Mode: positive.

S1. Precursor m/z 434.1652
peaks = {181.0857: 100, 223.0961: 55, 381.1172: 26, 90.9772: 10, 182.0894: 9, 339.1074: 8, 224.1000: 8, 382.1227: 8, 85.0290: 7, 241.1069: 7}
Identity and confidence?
Ion C18H28NO11+, likely [M+NH4]+ of C18H24O11; structure open. (p = 0.98). Retention 3.4 min.
Assigned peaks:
85.0290 C4H5O2+
181.0857 C10H13O3+
223.0961 C12H15O4+
241.1069 C12H17O5+
339.1074 C16H19O8+ loss of C2H9NO3
381.1172 C18H21O9+ loss of 2 H2O + NH3

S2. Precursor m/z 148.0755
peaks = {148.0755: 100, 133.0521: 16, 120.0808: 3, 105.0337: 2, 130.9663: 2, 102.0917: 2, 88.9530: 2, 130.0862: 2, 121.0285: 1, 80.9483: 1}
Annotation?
Ion formula C9H10NO+; adduct and structure open. (p = 0.99). Retention 2.7 min.
Assigned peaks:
105.0337 C7H5O+ loss of C2H5N
120.0808 C8H10N+ loss of CO
133.0521 C8H7NO+•
148.0755 C9H10NO+ precursor

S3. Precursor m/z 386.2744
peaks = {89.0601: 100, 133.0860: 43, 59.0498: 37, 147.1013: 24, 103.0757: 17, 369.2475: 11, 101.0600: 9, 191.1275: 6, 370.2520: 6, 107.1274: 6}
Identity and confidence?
Ion C17H40NO8+, likely [M+NH4]+ of C17H36O8; structure open. Class: Organooxygen compounds. (p = 0.97). Retention 2.8 min.
Assigned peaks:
59.0498 C3H7O+
89.0601 C4H9O2+
101.0600 C5H9O2+
103.0757 C5H11O2+
133.0860 C6H13O3+
147.1013 C7H15O3+
191.1275 C9H19O4+
369.2475 C17H37O8+ loss of NH3

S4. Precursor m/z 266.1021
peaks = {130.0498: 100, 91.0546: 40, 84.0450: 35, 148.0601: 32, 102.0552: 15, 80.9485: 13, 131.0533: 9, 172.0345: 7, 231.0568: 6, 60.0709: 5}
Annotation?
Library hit: N-Phenylacetylglutamic acid; C13H15NO5; [M+H]+; c1ccccc1CC(=O)NC(CCC(=O)O)C(=O)O. Compound class: Organic acids and derivatives / Carboxylic acids and derivatives. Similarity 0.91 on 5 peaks. Retention 2.5 min.
Assigned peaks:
84.0450 C4H6NO+
91.0546 C7H7+ benzyl/tropylium
102.0552 C4H8NO2+
130.0498 C5H8NO3+
148.0601 C5H10NO4+

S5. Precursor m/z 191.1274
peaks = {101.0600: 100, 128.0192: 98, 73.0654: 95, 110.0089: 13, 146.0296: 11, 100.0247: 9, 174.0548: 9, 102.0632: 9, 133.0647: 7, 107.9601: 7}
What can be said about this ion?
Ion C9H19O4+, likely [M+H]+ of C9H18O4; structure open. (p = 0.96). Retention 3.1 min.
Assigned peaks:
73.0654 C4H9O+
101.0600 C5H9O2+ loss of C4H10O2
Structure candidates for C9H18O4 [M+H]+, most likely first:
35% 1-(1-methoxypropan-2-yloxy)propan-2-yl acetate, COCC(C)OCC(C)OC(C)=O
65% other

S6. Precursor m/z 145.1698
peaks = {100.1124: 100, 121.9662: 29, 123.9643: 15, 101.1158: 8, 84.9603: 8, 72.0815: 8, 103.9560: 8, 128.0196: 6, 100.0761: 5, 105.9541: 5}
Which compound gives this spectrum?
Ion C8H21N2+, likely [M+H]+ of C8H20N2; structure open. Class: Organonitrogen compounds. (p = 0.91). Retention 2.3 min.
Assigned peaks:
72.0815 C4H10N+ loss of C4H11N
100.1124 C6H14N+ loss of C2H7N
Structure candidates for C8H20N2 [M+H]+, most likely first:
27% N,N'-diethylbutane-1,4-diamine, CCNCCCCNCC
73% other

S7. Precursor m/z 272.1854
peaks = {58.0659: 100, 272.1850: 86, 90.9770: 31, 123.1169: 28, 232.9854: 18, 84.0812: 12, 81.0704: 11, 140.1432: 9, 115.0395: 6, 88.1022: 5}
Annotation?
Ion C14H26NO4+, likely [M+H]+ of C14H25NO4; structure open. (p = 0.97). Retention 2.2 min.
Assigned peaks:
58.0659 C3H8N+
81.0704 C6H9+
84.0812 C5H10N+
115.0395 C5H7O3+
123.1169 C9H15+
140.1432 C9H18N+
272.1850 C14H26NO4+ precursor
Structure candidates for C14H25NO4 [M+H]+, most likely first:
40% CC1(C)CC(OC(=O)CCCC(=O)O)CC(C)(C)N1
32% COC(=O)CCC(=O)OC1CC(C)(C)NC(C)(C)C1
8% CC(CC(=O)OC1CC(C)(C)NC(C)(C)C1)C(=O)O
20% other

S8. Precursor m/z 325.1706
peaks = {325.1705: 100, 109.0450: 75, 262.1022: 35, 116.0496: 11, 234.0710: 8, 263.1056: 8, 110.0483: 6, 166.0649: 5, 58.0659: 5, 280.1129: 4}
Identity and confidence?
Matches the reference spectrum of Citalopram. Formula C20H21FN2O, ion [M+H]+, structure CN(C)CCCC1(c2ccc(F)cc2)OCc2cc(C#N)ccc21. Compound class: Benzenoids / Benzene and substituted derivatives. Retention 3.5 min.
Assigned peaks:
58.0659 C3H8N+ dimethyliminium
109.0450 C7H6F+ fluorobenzyl
116.0496 C8H6N+
166.0649 C12H8N+
262.1022 C18H13FN+ loss of C2H9NO
280.1129 C18H15FNO+ loss of C2H7N
325.1705 C20H22FN2O+ precursor

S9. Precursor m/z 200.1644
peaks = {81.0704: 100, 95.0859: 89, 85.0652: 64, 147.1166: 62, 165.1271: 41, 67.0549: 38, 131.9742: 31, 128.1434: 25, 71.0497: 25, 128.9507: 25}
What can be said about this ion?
Ion formula C11H22NO2+; adduct and structure open. (p = 0.96). Retention 3.4 min.
Assigned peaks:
67.0549 C5H7+
71.0497 C4H7O+
81.0704 C6H9+
85.0652 C5H9O+
95.0859 C7H11+
147.1166 C11H15+ loss of 2 H2O + NH3
165.1271 C11H17O+ loss of H2O + NH3

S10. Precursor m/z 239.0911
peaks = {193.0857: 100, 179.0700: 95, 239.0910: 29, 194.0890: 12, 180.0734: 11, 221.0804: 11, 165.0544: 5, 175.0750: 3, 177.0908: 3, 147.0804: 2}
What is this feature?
Level 3: related to the [M+H-H2O]+ ion of 3-hydroxy-4,6-nonadienoic acid, CCC=CC=CC(O)CC(=O)O, with +C3H2O3 (+86.0004 Da). Ion formula C12H15O5+. Treat the relationship as a lead only. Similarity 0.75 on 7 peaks. Retention 2.8 min.
Assigned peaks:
165.0544 C9H9O3+ loss of C3H6O2
179.0700 C10H11O3+ loss of C2H4O2
193.0857 C11H13O3+ loss of CH2O2
221.0804 C12H13O4+ loss of H2O
239.0910 C12H15O5+ precursor

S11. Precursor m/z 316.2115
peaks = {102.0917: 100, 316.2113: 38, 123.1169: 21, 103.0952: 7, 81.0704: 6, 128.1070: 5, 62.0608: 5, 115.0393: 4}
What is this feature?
Ion C16H30NO5+, likely [M+H]+ of C16H29NO5; structure open. Class: Fatty Acyls. (p = 0.90). Retention 2.1 min.
Assigned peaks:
62.0608 C2H8NO+
81.0704 C6H9+
102.0917 C5H12NO+
123.1169 C9H15+
128.1070 C7H14NO+
316.2113 C16H30NO5+ precursor
Structure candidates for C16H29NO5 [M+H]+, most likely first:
11% COC(=O)CCC(=O)OCCN1C(C)(C)CC(O)CC1(C)C
3% CC1(C)CC(OC(=O)CCCC(=O)O)CC(C)(C)N1CCO (in silico)
3% COC(=O)CCC(=O)OC1CC(C)(C)N(CCO)C(C)(C)C1 (in silico)
83% other

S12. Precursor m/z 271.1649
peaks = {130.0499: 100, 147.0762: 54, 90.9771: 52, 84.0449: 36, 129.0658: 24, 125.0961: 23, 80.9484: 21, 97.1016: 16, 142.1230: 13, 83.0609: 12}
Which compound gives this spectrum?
Ion formula C13H23N2O4+; adduct and structure open. Class: Carboxylic acids and derivatives. (p = 1.00). Retention 3.0 min.
Assigned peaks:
83.0609 C4H7N2+
84.0449 C4H6NO+
97.1016 C7H13+
125.0961 C8H13O+
129.0658 C5H9N2O2+
130.0499 C5H8NO3+
142.1230 C8H16NO+
147.0762 C5H11N2O3+

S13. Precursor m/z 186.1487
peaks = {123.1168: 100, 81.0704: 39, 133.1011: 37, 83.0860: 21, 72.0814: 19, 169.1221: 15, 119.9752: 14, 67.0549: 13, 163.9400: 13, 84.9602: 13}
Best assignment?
Ion C10H20NO2+, likely [M+NH4]+ of C10H16O2; structure open. (p = 0.96). Retention 2.8 min.
Assigned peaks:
67.0549 C5H7+
81.0704 C6H9+
83.0860 C6H11+
123.1168 C9H15+ loss of CH5NO2
133.1011 C10H13+ loss of 2 H2O + NH3
169.1221 C10H17O2+ loss of NH3
Structure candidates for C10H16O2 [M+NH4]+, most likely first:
11% 3,6-dimethyl-octahydro-1-benzofuran-2-one, CC1CCC2C(C1)OC(=O)C2C
7% CC1COC(=O)C2C(C)CCC12
6% Iridodial, CC(C=O)C1CCC(C)C1C=O
76% other

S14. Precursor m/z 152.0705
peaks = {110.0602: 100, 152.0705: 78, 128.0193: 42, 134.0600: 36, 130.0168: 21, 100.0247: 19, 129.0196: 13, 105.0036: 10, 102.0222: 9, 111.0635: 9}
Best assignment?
Acetaminophen, CC(=O)Nc1ccc(O)cc1; C8H9NO2, [M+H]+. No standard was run. Class: Phenols. (p = 0.92). Retention 2.1 min.
Assigned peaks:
110.0602 C6H8NO+ loss of C2H2O
134.0600 C8H8NO+ loss of H2O
152.0705 C8H10NO2+ precursor
Structure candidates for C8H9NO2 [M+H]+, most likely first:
92% Acetaminophen, CC(=O)Nc1ccc(O)cc1
8% other

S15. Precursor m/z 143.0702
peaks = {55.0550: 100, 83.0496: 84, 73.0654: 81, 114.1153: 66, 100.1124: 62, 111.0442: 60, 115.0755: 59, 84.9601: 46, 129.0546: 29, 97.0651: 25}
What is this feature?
Ion formula C7H11O3+; adduct and structure open. May be an in-source fragment. (p = 0.99). Retention 3.2 min.
Assigned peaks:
55.0550 C4H7+ loss of C3H4O3
73.0654 C4H9O+ loss of C3H2O2
83.0496 C5H7O+ loss of C2H4O2
97.0651 C6H9O+ loss of CH2O2
111.0442 C6H7O2+ loss of CH4O
115.0755 C6H11O2+ loss of CO
129.0546 C6H9O3+ loss of CH2

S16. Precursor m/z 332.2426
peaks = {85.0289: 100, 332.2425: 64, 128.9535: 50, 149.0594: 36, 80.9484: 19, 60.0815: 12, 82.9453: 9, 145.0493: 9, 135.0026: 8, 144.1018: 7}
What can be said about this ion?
Lipid: CAR 10:0;O (C17H33NO5, [M+H]+). The places of the oxygens and of any double bond are not determined. Retention 3.5 min.
Assigned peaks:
60.0815 C3H10N+
85.0289 C4H5O2+
144.1018 C7H14NO2+
145.0493 C6H9O4+
149.0594 C9H9O2+
332.2425 C17H34NO5+ precursor

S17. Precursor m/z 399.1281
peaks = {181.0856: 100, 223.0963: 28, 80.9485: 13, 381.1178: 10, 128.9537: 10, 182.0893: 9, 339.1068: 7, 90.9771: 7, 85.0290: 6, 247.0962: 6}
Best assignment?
Ion formula C18H23O10+; adduct and structure open. (p = 0.97). Retention 3.4 min.
Assigned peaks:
85.0290 C4H5O2+
181.0856 C10H13O3+
223.0963 C12H15O4+
247.0962 C14H15O4+
339.1068 C16H19O8+ loss of C2H4O2
381.1178 C18H21O9+ loss of H2O

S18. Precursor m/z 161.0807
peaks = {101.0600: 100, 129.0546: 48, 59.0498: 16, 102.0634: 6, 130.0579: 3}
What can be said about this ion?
Ion C7H13O4+, likely [M+H]+ of C7H12O4; structure open. (p = 1.00). Retention 2.7 min.
Assigned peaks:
59.0498 C3H7O+
101.0600 C5H9O2+ loss of C2H4O2
129.0546 C6H9O3+ loss of CH4O
Structure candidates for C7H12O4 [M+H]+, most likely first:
37% Dimethyl glutarate, COC(=O)CCCC(=O)OC
4% Methyl hexanedioate, COC(=O)CCCCC(=O)O
3% dimethyl 2-methylbutanedioate, COC(=O)CC(C)C(=O)OC
56% other

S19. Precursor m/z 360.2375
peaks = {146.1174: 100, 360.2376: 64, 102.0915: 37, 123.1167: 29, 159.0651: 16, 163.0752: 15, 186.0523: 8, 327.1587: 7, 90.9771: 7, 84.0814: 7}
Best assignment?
Ion C18H34NO6+, likely [M+H]+ of C18H33NO6; structure open. (p = 0.95). Retention 2.4 min.
Assigned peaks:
84.0814 C5H10N+
102.0915 C5H12NO+
123.1167 C9H15+
146.1174 C7H16NO2+
159.0651 C7H11O4+
163.0752 C10H11O2+
360.2376 C18H34NO6+ precursor
Structure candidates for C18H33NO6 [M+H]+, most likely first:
4% COC(=O)CCC(=O)OC1CC(C)(C)N(OCC(C)(C)O)C(C)(C)C1
3% CC(C)(O)CON1C(C)(C)CC(OC(=O)CCCC(=O)O)CC1(C)C
3% CC1(C)CC(O)CC(C)(C)N1CCOCCOC(=O)CCCC(=O)O (in silico)
90% other

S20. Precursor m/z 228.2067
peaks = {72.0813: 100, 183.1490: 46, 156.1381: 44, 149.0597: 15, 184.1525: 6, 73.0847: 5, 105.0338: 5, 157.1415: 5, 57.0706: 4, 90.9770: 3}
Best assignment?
Ion formula C12H26N3O+; adduct and structure open. (p = 0.92). Retention 3.2 min.
Assigned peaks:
72.0813 C4H10N+
105.0338 C7H5O+
156.1381 C9H18NO+ loss of C3H8N2
183.1490 C10H19N2O+ loss of C2H7N

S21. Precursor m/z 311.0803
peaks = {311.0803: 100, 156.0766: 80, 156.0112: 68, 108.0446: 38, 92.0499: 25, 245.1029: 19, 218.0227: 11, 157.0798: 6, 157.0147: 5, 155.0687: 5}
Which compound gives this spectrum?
[M+H]+ of Sulfadimethoxine (C12H14N4O4S); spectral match. COc1cc(NS(=O)(=O)c2ccc(N)cc2)nc(OC)n1 Could also be Sulfadoxine (COc1ncnc(NS(=O)(=O)c2ccc(N)cc2)c1OC). Compound class: Benzenoids > Benzene and substituted derivatives. Retention 3.4 min.
Assigned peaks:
92.0499 C6H6N+
108.0446 C6H6NO+
156.0112 C6H6NO2S+
156.0766 C6H10N3O2+
218.0227 C6H8N3O4S+ loss of C6H7N
245.1029 C12H13N4O2+ loss of H2O2S
311.0803 C12H15N4O4S+ precursor

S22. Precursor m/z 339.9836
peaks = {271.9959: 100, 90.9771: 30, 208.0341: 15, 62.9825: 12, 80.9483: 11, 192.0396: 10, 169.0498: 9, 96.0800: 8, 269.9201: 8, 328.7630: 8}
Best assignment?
No confident match or formula. Retention 2.8 min.

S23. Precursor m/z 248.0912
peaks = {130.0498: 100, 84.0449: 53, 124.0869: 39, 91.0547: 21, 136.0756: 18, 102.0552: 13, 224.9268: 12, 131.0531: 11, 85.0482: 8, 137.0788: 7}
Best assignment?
Ion formula C13H14NO4+; adduct and structure open. Class: Carboxylic acids and derivatives. (p = 0.97). Retention 1.9 min.
Assigned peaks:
84.0449 C4H6NO+
91.0547 C7H7+
102.0552 C4H8NO2+
130.0498 C5H8NO3+
136.0756 C8H10NO+
Structure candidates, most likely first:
30% N-Phenylacetylglutamic acid, O=C(O)CCC(NC(=O)Cc1ccccc1)C(=O)O as [M+H-H2O]+
4% 5-oxo-1-(2-phenylacetyl)pyrrolidine-2-carboxylic acid, O=C(O)C1CCC(=O)N1C(=O)Cc1ccccc1 as [M+H]+
3% N-(2,6-dioxooxan-3-yl)-2-phenylacetamide, O=C(Cc1ccccc1)NC1CCC(=O)OC1=O as [M+H]+
63% other

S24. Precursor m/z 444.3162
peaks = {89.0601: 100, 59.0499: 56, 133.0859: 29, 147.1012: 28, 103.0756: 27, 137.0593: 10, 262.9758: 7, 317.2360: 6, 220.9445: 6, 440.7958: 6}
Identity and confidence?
Ion C20H46NO9+, likely [M+NH4]+ of C20H42O9; structure open. Class: Organooxygen compounds. (p = 0.96). Retention 3.1 min.
Assigned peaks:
59.0499 C3H7O+
89.0601 C4H9O2+
103.0756 C5H11O2+
133.0859 C6H13O3+
137.0593 C8H9O2+
147.1012 C7H15O3+

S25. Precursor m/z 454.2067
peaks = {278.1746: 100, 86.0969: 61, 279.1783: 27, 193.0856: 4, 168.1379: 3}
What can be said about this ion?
Ion C22H32NO9+, likely [M+H]+ of C22H31NO9; structure open. Class: Organooxygen compounds. (p = 0.98). Retention 3.2 min.
Assigned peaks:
86.0969 C5H12N+
278.1746 C16H24NO3+
Structure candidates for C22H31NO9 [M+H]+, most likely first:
12% O=C(O)C1OC(Oc2cc(CCCCC(=O)N3CCCCC3)ccc2O)C(O)C(O)C1O (in silico)
10% O=C(O)C1OC(Oc2ccc(CCCCC(=O)N3CCCCC3)cc2O)C(O)C(O)C1O (in silico)
78% other

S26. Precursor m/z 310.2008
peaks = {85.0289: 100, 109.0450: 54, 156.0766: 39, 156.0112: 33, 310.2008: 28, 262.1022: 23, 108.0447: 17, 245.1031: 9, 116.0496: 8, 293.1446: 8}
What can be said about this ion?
[M+H]+ of CAR 10:3, C17H27NO4 (rule-based lipid annotation). Double-bond position and branching are not determined. Retention 3.5 min.
Assigned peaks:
85.0289 C4H5O2+
108.0447 C6H6NO+
116.0496 C8H6N+
310.2008 C17H28NO4+ precursor

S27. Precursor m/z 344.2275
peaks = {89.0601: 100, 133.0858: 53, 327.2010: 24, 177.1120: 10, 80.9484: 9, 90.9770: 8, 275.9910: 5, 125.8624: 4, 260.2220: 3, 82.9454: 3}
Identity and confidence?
heptaethylene glycol, OCCOCCOCCOCCOCCOCCOCCO; C14H30O8, [M+NH4]+. No standard was run. Class: Organooxygen compounds. (p = 0.94). Retention 2.2 min.
Assigned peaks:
89.0601 C4H9O2+
133.0858 C6H13O3+
177.1120 C8H17O4+
327.2010 C14H31O8+ loss of NH3
Structure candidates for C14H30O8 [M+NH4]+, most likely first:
94% heptaethylene glycol, OCCOCCOCCOCCOCCOCCOCCO
6% other

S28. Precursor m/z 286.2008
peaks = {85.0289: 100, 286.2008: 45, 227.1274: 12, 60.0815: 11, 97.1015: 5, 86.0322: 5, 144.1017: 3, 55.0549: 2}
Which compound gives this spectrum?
Ion formula C15H28NO4+; adduct and structure open. Class: Fatty Acyls. (p = 1.00). Retention 3.1 min.
Assigned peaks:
60.0815 C3H10N+
85.0289 C4H5O2+
97.1015 C7H13+
227.1274 C12H19O4+ loss of C3H9N
286.2008 C15H28NO4+ precursor

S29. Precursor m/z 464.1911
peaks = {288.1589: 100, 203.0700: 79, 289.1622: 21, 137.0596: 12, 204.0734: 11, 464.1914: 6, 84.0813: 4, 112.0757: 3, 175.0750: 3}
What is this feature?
Ion C23H30NO9+, likely [M+H]+ of C23H29NO9; structure open. Class: Organooxygen compounds. (p = 0.98). Retention 3.3 min.
Assigned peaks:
137.0596 C8H9O2+
203.0700 C12H11O3+
288.1589 C17H22NO3+
464.1914 C23H30NO9+ precursor
Structure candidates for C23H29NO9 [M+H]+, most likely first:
21% COc1cc(C=CC=CC(=O)N2CCCCC2)ccc1OC1OC(C(=O)O)C(O)C(O)C1O (in silico)
3% COc1ccc(C=CC=CC(=O)N2CCCCC2)cc1OC1OC(C(=O)O)C(O)C(O)C1O (in silico)
76% other

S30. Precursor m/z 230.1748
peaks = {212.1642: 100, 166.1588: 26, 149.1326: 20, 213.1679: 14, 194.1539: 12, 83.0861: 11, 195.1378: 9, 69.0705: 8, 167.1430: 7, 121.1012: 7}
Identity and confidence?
Ion C12H24NO3+, likely [M+H]+ of C12H23NO3; structure open. Class: Fatty Acyls. (p = 0.95). Retention 3.5 min.
Assigned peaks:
69.0705 C5H9+
83.0861 C6H11+
121.1012 C9H13+
149.1326 C11H17+ loss of CH7NO3
166.1588 C11H20N+ loss of CH2O2 + H2O
167.1430 C11H19O+ loss of CH5NO2
194.1539 C12H20NO+ loss of 2 H2O
195.1378 C12H19O2+ loss of H2O + NH3
212.1642 C12H22NO2+ loss of H2O
Structure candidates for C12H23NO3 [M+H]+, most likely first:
21% 12-amino-12-oxododecanoic acid, NC(=O)CCCCCCCCCCC(=O)O (in silico)
79% other

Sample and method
Organism: Homo sapiens
Mass spectrometer: Q Exactive
Material: blood plasma
Project: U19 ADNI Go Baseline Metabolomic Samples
Tags: plasma
Accession: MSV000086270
